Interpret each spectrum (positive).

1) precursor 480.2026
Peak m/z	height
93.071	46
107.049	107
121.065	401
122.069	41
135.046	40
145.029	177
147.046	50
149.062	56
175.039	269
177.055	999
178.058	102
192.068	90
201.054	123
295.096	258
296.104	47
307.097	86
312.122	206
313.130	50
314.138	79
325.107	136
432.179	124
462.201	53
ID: Ion C27H30NO7+, likely [M+H]+ of C27H29NO7; structure open. tR 184 s.
Possible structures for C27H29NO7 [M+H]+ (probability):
- COc1cc(C=CC(=O)NCCc2ccc(O)cc2)ccc1OC(CO)C(O)c1ccc(O)cc1 (in silico) (0.16)
- not listed (0.84)

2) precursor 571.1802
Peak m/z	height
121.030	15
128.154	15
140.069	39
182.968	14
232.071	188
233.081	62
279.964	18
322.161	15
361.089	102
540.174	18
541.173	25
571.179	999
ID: Ion C27H32NaO12+, likely [M+Na]+ of C27H32O12; structure open. tR 173 s.
Possible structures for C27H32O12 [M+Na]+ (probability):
- COc1cc(C=CC(=O)OCC2OC(Oc3c(OC)cc(C=CCO)cc3OC)C(O)C(O)C2O)ccc1O (in silico) (0.12)
- not listed (0.88)

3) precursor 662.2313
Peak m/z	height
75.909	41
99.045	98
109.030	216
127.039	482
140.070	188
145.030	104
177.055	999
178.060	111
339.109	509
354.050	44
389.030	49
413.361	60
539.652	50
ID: Composition C28H40NO17+; not identified further. Likely class: Carboxylic acids and derivatives. tR 179 s.

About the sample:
Sample origin: Zea mays
Instrument: Q-Exactive
Preparation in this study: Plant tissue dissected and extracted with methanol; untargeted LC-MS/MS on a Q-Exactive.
Study design: Corn tissue was incubated with Bacillus subtilis and compared with untreated control corn. Plant tissues were dissected and extracted with methanol for untargeted LC-MS/MS profiling, with samples arranged in multi-well plates.
Run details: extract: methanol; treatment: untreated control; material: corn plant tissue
Project: Corn-Bacillus Interaction V
